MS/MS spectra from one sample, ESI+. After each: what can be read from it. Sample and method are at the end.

Scan(SpectrumId="S1", ParentMz=345.1695, PrecursorCharge="1+", peak_list=[(81.070,9,"C6H9+"),(105.070,13,"C8H9+"),(107.086,14,"C8H11+"),(119.086,10,"C9H11+"),(157.101,12,"C12H13+"),(159.117,11,"C12H15+"),(161.096,11,"C11H13O+"),(171.117,11,"C13H15+"),(183.117,13,"C14H15+"),(185.133,11,"C14H17+"),(197.132,13,"C15H17+"),(211.111,9,"C15H15O+"),(211.148,10,"C16H19+"),(225.128,9,"C16H17O+"),(239.144,13,"C17H19O+"),(253.123,10,"C17H17O2+"),(253.158,14,"C18H21O+"),(267.140,10),(271.169,12,"C18H23O2+"),(281.153,24,"C19H21O2+"),(285.149,14,"C18H21O3+"),(299.129,12,"C18H19O4+"),(299.164,33,"C19H23O3+"),(309.148,12,"C20H21O3+"),(327.123,11),(327.160,43,"C20H23O4+"),(327.196,10),(345.170,100,"C20H25O5+ precursor")])
Interpretation: The ion is C20H25O5+. tR 397 s.

Scan(SpectrumId="S2", ParentMz=379.1751, PrecursorCharge="1+", peak_list=[(107.085,12,"C8H11+"),(119.086,13,"C9H11+"),(133.101,12,"C10H13+"),(145.101,14,"C11H13+"),(157.101,15,"C12H13+"),(171.117,14,"C13H15+"),(173.096,11,"C12H13O+"),(185.132,14,"C14H17+"),(187.112,12,"C13H15O+"),(199.112,11,"C14H15O+"),(203.107,11,"C13H15O2+"),(227.143,15,"C16H19O+"),(241.122,11,"C16H17O2+"),(255.138,16,"C17H19O2+"),(269.154,20,"C18H21O2+"),(271.169,12,"C18H23O2+"),(273.149,17,"C17H21O3+"),(287.164,17,"C18H23O3+"),(297.149,23,"C19H21O3+"),(301.143,15,"C18H21O4+"),(315.159,42,"C19H23O4+"),(319.155,13,"C18H23O5+"),(333.170,25,"C19H25O5+"),(343.154,28,"C20H23O5+"),(343.190,12),(361.165,42,"C20H25O6+"),(361.202,11),(379.174,100,"C20H27O7+ precursor")])
Interpretation: Ion C20H27O7+, likely [M+H]+ of C20H26O7; structure open. tR 401 s.

Scan(SpectrumId="S3", ParentMz=333.1695, PrecursorCharge="1+", peak_list=[(119.085,18,"C9H11+"),(145.101,14,"C11H13+"),(157.101,19,"C12H13+"),(159.117,19,"C12H15+"),(171.117,24,"C13H15+"),(173.096,16,"C12H13O+"),(173.133,16,"C13H17+"),(183.116,15,"C14H15+"),(185.132,22,"C14H17+"),(199.112,19,"C14H15O+"),(199.148,16,"C15H19+"),(209.132,14,"C16H17+"),(213.128,18,"C15H17O+"),(227.107,13,"C15H15O2+"),(227.143,18,"C16H19O+"),(241.122,18,"C16H17O2+"),(241.159,24,"C17H21O+"),(255.138,19,"C17H19O2+"),(259.134,15,"C16H19O3+"),(269.154,48,"C18H21O2+"),(273.149,18,"C17H21O3+"),(287.129,16),(287.164,53,"C18H23O3+"),(297.149,26,"C19H21O3+"),(315.123,18),(315.160,58,"C19H23O4+"),(315.197,14),(333.170,100,"C19H25O5+ precursor")])
Interpretation: The ion is C19H25O5+. tR 400 s.

Scan(SpectrumId="S4", ParentMz=367.1751, PrecursorCharge="1+", peak_list=[(107.085,38,"C8H11+"),(119.086,34,"C9H11+"),(121.101,35,"C9H13+"),(133.101,38,"C10H13+"),(145.101,39,"C11H13+"),(157.101,49,"C12H13+"),(159.117,49,"C12H15+"),(171.117,35,"C13H15+"),(173.096,35,"C12H13O+"),(173.132,34,"C13H17+"),(175.112,37,"C12H15O+"),(187.112,36,"C13H15O+"),(201.127,36,"C14H17O+"),(215.143,35,"C15H19O+"),(229.122,44,"C15H17O2+"),(243.138,50,"C16H19O2+"),(257.154,55,"C17H21O2+"),(261.148,39,"C16H21O3+"),(275.164,41,"C17H23O3+"),(285.149,73,"C18H21O3+"),(289.143,38,"C17H21O4+"),(303.159,100,"C18H23O4+"),(313.143,37,"C19H21O4+"),(321.170,66,"C18H25O5+"),(331.154,79,"C19H23O5+"),(349.165,93,"C19H25O6+"),(350.167,49),(367.175,54,"C19H27O7+ precursor")])
Interpretation: The ion is C19H27O7+. tR 398 s.

Scan(SpectrumId="S5", ParentMz=347.1853, PrecursorCharge="1+", peak_list=[(157.101,26,"C12H13+"),(159.080,28,"C11H11O+"),(159.117,31,"C12H15+"),(161.096,34,"C11H13O+"),(171.117,26,"C13H15+"),(173.096,29,"C12H13O+"),(173.133,63,"C13H17+"),(175.112,25,"C12H15O+"),(185.132,37,"C14H17+"),(187.112,27,"C13H15O+"),(199.112,38,"C14H15O+"),(201.127,90,"C14H17O+"),(217.159,31,"C15H21O+"),(227.107,34,"C15H15O2+"),(229.122,68,"C15H17O2+"),(241.123,29,"C16H17O2+"),(241.159,52,"C17H21O+"),(255.174,26,"C18H23O+"),(269.154,65,"C18H21O2+"),(283.134,25,"C18H19O3+"),(283.169,71,"C19H23O2+"),(287.164,59,"C18H23O3+"),(301.144,33,"C18H21O4+"),(301.180,49,"C19H25O3+"),(311.164,61,"C20H23O3+"),(329.138,35),(329.175,100,"C20H25O4+"),(347.186,94,"C20H27O5+ precursor")])
Interpretation: The ion is C20H27O5+. tR 408 s.

Scan(SpectrumId="S6", ParentMz=363.1802, PrecursorCharge="1+", peak_list=[(81.070,30,"C6H9+"),(145.101,20,"C11H13+"),(157.101,23,"C12H13+"),(159.117,19,"C12H15+"),(171.117,27,"C13H15+"),(185.133,20,"C14H17+"),(187.112,21,"C13H15O+"),(197.132,19,"C15H17+"),(211.148,21,"C16H19+"),(225.128,19,"C16H17O+"),(229.122,23,"C15H17O2+"),(239.143,23,"C17H19O+"),(243.138,24,"C16H19O2+"),(253.159,24,"C18H21O+"),(257.154,33,"C17H21O2+"),(271.133,25,"C17H19O3+"),(271.169,39,"C18H23O2+"),(281.154,31,"C19H21O2+"),(285.148,26,"C18H21O3+"),(299.128,21,"C18H19O4+"),(299.164,71,"C19H23O3+"),(303.159,25,"C18H23O4+"),(317.138,23,"C18H21O5+"),(317.175,50,"C19H25O4+"),(327.159,55,"C20H23O4+"),(345.132,26),(345.170,82,"C20H25O5+"),(363.180,100,"C20H27O6+ precursor")])
Interpretation: Ion C20H27O6+, likely [M+H]+ of C20H26O6; structure open. tR 398 s.

Scan(SpectrumId="S7", ParentMz=361.1646, PrecursorCharge="1+", peak_list=[(107.086,10,"C8H11+"),(119.085,11,"C9H11+"),(133.101,10,"C10H13+"),(145.101,14,"C11H13+"),(157.101,12,"C12H13+"),(171.117,13,"C13H15+"),(183.117,13,"C14H15+"),(209.133,12,"C16H17+"),(211.113,10),(213.127,12,"C15H17O+"),(215.106,10,"C14H15O2+"),(223.148,11,"C17H19+"),(241.123,11,"C16H17O2+"),(251.144,13,"C18H19O+"),(255.138,17,"C17H19O2+"),(269.154,23,"C18H21O2+"),(279.138,10,"C19H19O2+"),(283.133,11,"C18H19O3+"),(287.165,10,"C18H23O3+"),(297.149,30,"C19H21O3+"),(297.185,11),(301.144,16,"C18H21O4+"),(315.159,31,"C19H23O4+"),(325.144,18,"C20H21O4+"),(325.181,13),(343.154,44,"C20H23O5+"),(343.191,20),(361.164,100,"C20H25O6+ precursor")])
Interpretation: The ion is C20H25O6+. tR 408 s.

Scan(SpectrumId="S8", ParentMz=337.1645, PrecursorCharge="1+", peak_list=[(107.086,28,"C8H11+"),(119.086,31,"C9H11+"),(133.101,29,"C10H13+"),(145.101,32,"C11H13+"),(157.101,34,"C12H13+"),(159.117,38,"C12H15+"),(161.096,31,"C11H13O+"),(171.117,42,"C13H15+"),(173.096,28,"C12H13O+"),(175.111,28,"C12H15O+"),(185.132,35,"C14H17+"),(187.112,27,"C13H15O+"),(189.127,29,"C13H17O+"),(203.107,27,"C13H15O2+"),(213.127,30,"C15H17O+"),(217.123,28,"C14H17O2+"),(227.143,30,"C16H19O+"),(231.138,55,"C15H19O2+"),(245.154,59,"C16H21O2+"),(255.138,36,"C17H19O2+"),(259.133,35,"C16H19O3+"),(273.149,100,"C17H21O3+"),(291.159,70,"C17H23O4+"),(301.143,62,"C18H21O4+"),(301.180,31),(319.154,99,"C18H23O5+"),(319.190,26),(337.165,86,"C18H25O6+ precursor")])
Interpretation: Ion C18H25O6+, likely [M+H]+ of C18H24O6; structure open. tR 399 s.

Scan(SpectrumId="S9", ParentMz=405.1906, PrecursorCharge="1+", peak_list=[(93.070,14,"C7H9+"),(107.086,14,"C8H11+"),(119.086,19,"C9H11+"),(121.101,15,"C9H13+"),(123.080,15,"C8H11O+"),(133.101,16,"C10H13+"),(135.080,16,"C9H11O+"),(145.101,17,"C11H13+"),(157.101,17,"C12H13+"),(159.117,17,"C12H15+"),(161.096,16,"C11H13O+"),(171.117,17,"C13H15+"),(181.100,15),(197.132,16,"C15H17+"),(253.157,14),(267.139,16,"C18H19O2+"),(281.154,18,"C19H21O2+"),(295.169,19,"C20H23O2+"),(299.164,19,"C19H23O3+"),(313.180,23,"C20H25O3+"),(323.164,27,"C21H23O3+"),(327.160,24,"C20H23O4+"),(341.175,41,"C21H25O4+"),(359.186,30,"C21H27O5+"),(369.170,36,"C22H25O5+"),(387.142,19),(387.182,50,"C22H27O6+"),(405.191,100,"C22H29O7+ precursor")])
Interpretation: Ion C22H29O7+, likely [M+H]+ of C22H28O7; structure open. tR 400 s.

Scan(SpectrumId="S10", ParentMz=391.1752, PrecursorCharge="1+", peak_list=[(133.101,5,"C10H13+"),(149.023,100,"C8H5O3+"),(167.034,8,"C8H7O4+"),(281.154,5,"C19H21O2+"),(309.148,4,"C20H21O3+"),(327.159,7,"C20H23O4+"),(327.196,5),(345.169,6,"C20H25O5+"),(355.153,4,"C21H23O5+"),(373.164,8,"C21H25O6+"),(373.205,5),(391.174,17,"C21H27O7+ precursor")])
Interpretation: The ion is C21H27O7+. tR 402 s.

Scan(SpectrumId="S11", ParentMz=361.1645, PrecursorCharge="1+", peak_list=[(119.086,15,"C9H11+"),(143.085,13,"C11H11+"),(145.101,12,"C11H13+"),(155.070,13,"C8H11O3+"),(157.101,17,"C12H13+"),(159.117,16,"C12H15+"),(171.117,17,"C13H15+"),(185.132,13,"C14H17+"),(209.133,13,"C16H17+"),(213.128,13,"C15H17O+"),(227.106,12,"C15H15O2+"),(241.122,15,"C16H17O2+"),(241.158,13,"C17H21O+"),(255.138,19,"C17H19O2+"),(269.154,30,"C18H21O2+"),(279.138,12,"C19H19O2+"),(283.133,13,"C18H19O3+"),(287.165,15,"C18H23O3+"),(297.149,41,"C19H21O3+"),(297.185,17),(301.144,14,"C18H21O4+"),(315.159,47,"C19H23O4+"),(315.196,12),(325.144,31,"C20H21O4+"),(325.180,13),(343.154,54,"C20H23O5+"),(343.191,28),(361.164,100,"C20H25O6+ precursor")])
Interpretation: The ion is C20H25O6+. tR 402 s.

Scan(SpectrumId="S12", ParentMz=375.1800, PrecursorCharge="1+", peak_list=[(107.086,16,"C8H11+"),(109.065,12,"C7H9O+"),(119.086,13,"C9H11+"),(131.085,12,"C10H11+"),(133.101,12,"C10H13+"),(145.101,14,"C11H13+"),(157.101,14,"C12H13+"),(171.117,16,"C13H15+"),(173.096,14,"C12H13O+"),(183.117,12,"C14H15+"),(197.132,12,"C15H17+"),(199.111,16,"C14H15O+"),(223.149,12,"C17H19+"),(227.143,13,"C16H19O+"),(255.140,13),(269.154,20,"C18H21O2+"),(283.169,21,"C19H23O2+"),(293.154,12,"C20H21O2+"),(297.149,15,"C19H21O3+"),(311.164,33,"C20H23O3+"),(311.200,12),(315.160,16,"C19H23O4+"),(329.174,33,"C20H25O4+"),(339.160,20,"C21H23O4+"),(357.133,12),(357.170,43,"C21H25O5+"),(357.208,13),(375.180,100,"C21H27O6+ precursor")])
Interpretation: The ion is C21H27O6+. tR 403 s.

Scan(SpectrumId="S13", ParentMz=333.1696, PrecursorCharge="1+", peak_list=[(107.085,20,"C8H11+"),(119.085,19,"C9H11+"),(121.101,18,"C9H13+"),(133.101,19,"C10H13+"),(143.085,17,"C11H11+"),(145.101,19,"C11H13+"),(157.101,21,"C12H13+"),(159.117,25,"C12H15+"),(171.117,23,"C13H15+"),(173.096,18,"C12H13O+"),(183.116,18,"C14H15+"),(185.096,18,"C13H13O+"),(185.132,19,"C14H17+"),(213.127,23,"C15H17O+"),(227.142,26,"C16H19O+"),(241.122,20,"C16H17O2+"),(241.158,29,"C17H21O+"),(255.137,24,"C17H19O2+"),(269.118,22,"C17H17O3+"),(269.154,51,"C18H21O2+"),(273.149,25,"C17H21O3+"),(287.131,20),(287.164,71,"C18H23O3+"),(297.149,36,"C19H21O3+"),(315.123,19),(315.159,67,"C19H23O4+"),(315.195,18),(333.170,100,"C19H25O5+ precursor")])
Interpretation: The ion is C19H25O5+. tR 407 s.

Scan(SpectrumId="S14", ParentMz=389.1957, PrecursorCharge="1+", peak_list=[(93.070,19,"C7H9+"),(107.085,16,"C8H11+"),(133.101,20,"C10H13+"),(145.101,22,"C11H13+"),(157.101,19,"C12H13+"),(159.117,15,"C12H15+"),(171.081,17,"C12H11O+"),(171.117,17,"C13H15+"),(183.117,16,"C14H15+"),(209.132,19,"C16H17+"),(225.127,17,"C16H17O+"),(251.143,16,"C18H19O+"),(269.154,20,"C18H21O2+"),(297.148,20,"C19H21O3+"),(297.185,17,"C20H25O2+"),(298.995,53),(307.170,21,"C21H23O2+"),(311.164,18,"C20H23O3+"),(325.143,25,"C20H21O4+"),(325.180,42,"C21H25O3+"),(329.176,17,"C20H25O4+"),(343.158,29),(343.190,34,"C21H27O4+"),(353.175,41,"C22H25O4+"),(370.980,17),(371.148,35),(371.186,59,"C22H27O5+"),(389.197,100,"C22H29O6+ precursor")])
Interpretation: The ion is C22H29O6+. tR 408 s.

Scan(SpectrumId="S15", ParentMz=337.1645, PrecursorCharge="1+", peak_list=[(95.086,22,"C7H11+"),(107.086,24,"C8H11+"),(119.086,23,"C9H11+"),(145.101,25,"C11H13+"),(157.102,24,"C12H13+"),(159.117,29,"C12H15+"),(171.117,29,"C13H15+"),(173.096,22,"C12H13O+"),(185.133,32,"C14H17+"),(189.128,21,"C13H17O+"),(199.148,23,"C15H19+"),(213.128,27,"C15H17O+"),(217.123,25,"C14H17O2+"),(227.143,41,"C16H19O+"),(229.159,24,"C16H21O+"),(231.138,48,"C15H19O2+"),(245.153,49,"C16H21O2+"),(255.138,38,"C17H19O2+"),(259.133,28,"C16H19O3+"),(273.149,81,"C17H21O3+"),(273.184,20),(277.143,25,"C16H21O4+"),(291.159,64,"C17H23O4+"),(301.144,53,"C18H21O4+"),(301.179,23),(319.154,100,"C18H23O5+"),(319.190,21),(337.164,71,"C18H25O6+ precursor")])
Interpretation: Ion C18H25O6+, likely [M+H]+ of C18H24O6; structure open. tR 405 s.

Scan(SpectrumId="S16", ParentMz=347.1853, PrecursorCharge="1+", peak_list=[(107.085,20,"C8H11+"),(119.085,24,"C9H11+"),(145.101,23,"C11H13+"),(157.101,32,"C12H13+"),(159.117,27,"C12H15+"),(171.117,31,"C13H15+"),(173.096,24,"C12H13O+"),(183.117,21,"C14H15+"),(185.133,20,"C14H17+"),(199.112,24,"C14H15O+"),(213.127,25,"C15H17O+"),(227.106,22,"C15H15O2+"),(227.142,20,"C16H19O+"),(241.123,32,"C16H17O2+"),(241.159,20,"C17H21O+"),(255.137,24,"C17H19O2+"),(255.174,22,"C18H23O+"),(269.153,20,"C18H21O2+"),(283.133,34,"C18H19O3+"),(283.169,50,"C19H23O2+"),(287.165,26,"C18H23O3+"),(301.144,50,"C18H21O4+"),(301.180,49,"C19H25O3+"),(303.157,21),(311.164,39,"C20H23O3+"),(329.138,51),(329.175,82,"C20H25O4+"),(347.186,100,"C20H27O5+ precursor")])
Interpretation: The ion is C20H27O5+. tR 402 s.

Scan(SpectrumId="S17", ParentMz=319.1540, PrecursorCharge="1+", peak_list=[(107.085,16,"C8H11+"),(119.085,19,"C9H11+"),(131.085,15,"C10H11+"),(133.101,19,"C10H13+"),(145.101,18,"C11H13+"),(157.101,24,"C12H13+"),(159.117,21,"C12H15+"),(161.096,16,"C11H13O+"),(171.117,26,"C13H15+"),(173.133,16,"C13H17+"),(185.133,22,"C14H17+"),(187.112,16,"C13H15O+"),(199.112,18,"C14H15O+"),(213.127,30,"C15H17O+"),(227.143,33,"C16H19O+"),(231.137,27,"C15H19O2+"),(241.123,17,"C16H17O2+"),(245.153,21,"C16H21O2+"),(255.138,38,"C17H19O2+"),(255.175,15),(259.133,22,"C16H19O3+"),(273.149,51,"C17H21O3+"),(273.185,19),(283.133,20,"C18H19O3+"),(283.169,22),(301.144,57,"C18H21O4+"),(301.181,34),(319.154,100,"C18H23O5+ precursor")])
Interpretation: The ion is C18H23O5+. tR 398 s.

Scan(SpectrumId="S18", ParentMz=379.1752, PrecursorCharge="1+", peak_list=[(119.086,28,"C9H11+"),(121.101,26,"C9H13+"),(145.101,26,"C11H13+"),(157.101,31,"C12H13+"),(159.117,31,"C12H15+"),(171.117,34,"C13H15+"),(199.112,27,"C14H15O+"),(213.128,28,"C15H17O+"),(215.107,28,"C14H15O2+"),(227.144,30,"C16H19O+"),(255.139,38,"C17H19O2+"),(259.133,27,"C16H19O3+"),(269.154,50,"C18H21O2+"),(271.169,25,"C18H23O2+"),(273.149,40,"C17H21O3+"),(283.133,27,"C18H19O3+"),(287.164,36,"C18H23O3+"),(297.149,51,"C19H21O3+"),(301.144,37,"C18H21O4+"),(315.159,89,"C19H23O4+"),(315.195,26),(319.154,34,"C18H23O5+"),(333.169,54,"C19H25O5+"),(343.154,50,"C20H23O5+"),(343.191,26),(361.165,87,"C20H25O6+"),(361.203,30),(379.174,100,"C20H27O7+ precursor")])
Interpretation: Ion C20H27O7+, likely [M+H]+ of C20H26O7; structure open. tR 408 s.

Scan(SpectrumId="S19", ParentMz=367.1752, PrecursorCharge="1+", peak_list=[(83.049,34,"C5H7O+"),(107.086,37,"C8H11+"),(109.065,34,"C7H9O+"),(119.086,37,"C9H11+"),(121.101,35,"C9H13+"),(145.101,35,"C11H13+"),(159.117,48,"C12H15+"),(171.117,38,"C13H15+"),(173.096,37,"C12H13O+"),(173.133,49,"C13H17+"),(187.112,34,"C13H15O+"),(201.128,38,"C14H17O+"),(215.143,38,"C15H19O+"),(229.122,38,"C15H17O2+"),(243.138,53,"C16H19O2+"),(257.154,59,"C17H21O2+"),(261.148,45,"C16H21O3+"),(271.133,35,"C17H19O3+"),(285.148,70,"C18H21O3+"),(289.144,44,"C17H21O4+"),(303.159,100,"C18H23O4+"),(321.170,42,"C18H25O5+"),(331.154,67,"C19H23O5+"),(331.190,38),(332.157,34),(349.164,78,"C19H25O6+"),(349.202,40),(367.177,47,"C19H27O7+ precursor")])
Interpretation: The ion is C19H27O7+. tR 404 s.

Scan(SpectrumId="S20", ParentMz=349.1646, PrecursorCharge="1+", peak_list=[(107.086,21,"C8H11+"),(133.101,24,"C10H13+"),(157.101,30,"C12H13+"),(159.117,25,"C12H15+"),(171.117,35,"C13H15+"),(183.117,22,"C14H15+"),(185.132,28,"C14H17+"),(187.112,22,"C13H15O+"),(197.133,23,"C15H17+"),(201.127,24,"C14H17O+"),(211.148,21,"C16H19+"),(225.128,27,"C16H17O+"),(229.123,25,"C15H17O2+"),(239.143,23,"C17H19O+"),(243.138,43,"C16H19O2+"),(257.154,51,"C17H21O2+"),(267.138,26,"C18H19O2+"),(271.133,28,"C17H19O3+"),(271.167,21),(285.149,69,"C18H21O3+"),(285.185,35),(289.144,23,"C17H21O4+"),(303.159,70,"C18H23O4+"),(313.144,43,"C19H21O4+"),(313.180,35),(331.154,89,"C19H23O5+"),(331.191,45),(349.164,100,"C19H25O6+ precursor")])
Interpretation: The ion is C19H25O6+. tR 405 s.

Scan(SpectrumId="S21", ParentMz=349.1646, PrecursorCharge="1+", peak_list=[(107.086,20,"C8H11+"),(119.086,20,"C9H11+"),(145.101,18,"C11H13+"),(157.101,24,"C12H13+"),(159.117,26,"C12H15+"),(171.117,27,"C13H15+"),(173.096,19,"C12H13O+"),(183.117,20,"C14H15+"),(187.112,21,"C13H15O+"),(197.132,25,"C15H17+"),(199.112,18,"C14H15O+"),(201.127,19,"C14H17O+"),(211.148,25,"C16H19+"),(225.128,22,"C16H17O+"),(229.122,26,"C15H17O2+"),(239.143,21,"C17H19O+"),(243.138,38,"C16H19O2+"),(257.154,48,"C17H21O2+"),(267.138,22,"C18H19O2+"),(271.133,23,"C17H19O3+"),(285.149,75,"C18H21O3+"),(285.184,23),(303.159,62,"C18H23O4+"),(313.143,38,"C19H21O4+"),(313.180,33),(331.154,95,"C19H23O5+"),(331.191,31),(349.164,100,"C19H25O6+ precursor")])
Interpretation: The ion is C19H25O6+. tR 399 s.

Scan(SpectrumId="S22", ParentMz=321.1697, PrecursorCharge="1+", peak_list=[(119.086,28,"C9H11+"),(133.101,33,"C10H13+"),(145.101,29,"C11H13+"),(147.117,26,"C11H15+"),(157.101,29,"C12H13+"),(159.117,36,"C12H15+"),(161.096,31,"C11H13O+"),(171.117,34,"C13H15+"),(173.096,25,"C12H13O+"),(173.133,35,"C13H17+"),(175.112,24,"C12H15O+"),(187.112,28,"C13H15O+"),(187.148,25,"C14H19+"),(201.127,26,"C14H17O+"),(215.107,23,"C14H15O2+"),(215.143,33,"C15H19O+"),(229.123,28,"C15H17O2+"),(229.158,34,"C16H21O+"),(243.138,27,"C16H19O2+"),(257.118,23,"C16H17O3+"),(257.154,80,"C17H21O2+"),(261.149,30,"C16H21O3+"),(275.129,27,"C16H19O4+"),(275.164,72,"C17H23O3+"),(285.148,46,"C18H21O3+"),(303.123,27),(303.159,99,"C18H23O4+"),(321.170,100,"C18H25O5+ precursor")])
Interpretation: The ion is C18H25O5+. tR 403 s.

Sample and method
Source given for the study: environmental samples
Mass spectrometer: Q Exactive
Study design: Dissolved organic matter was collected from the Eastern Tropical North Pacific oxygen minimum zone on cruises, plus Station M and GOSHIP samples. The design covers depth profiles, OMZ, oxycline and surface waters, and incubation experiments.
Latitude and longitude as deposited: 18.50 N, 108.50 W
Method: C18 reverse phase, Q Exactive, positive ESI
Extract: solid phase extraction (PPL), methanol
Material: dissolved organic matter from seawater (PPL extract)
Data set: Lab ETNP 2017 and 2018
Accession: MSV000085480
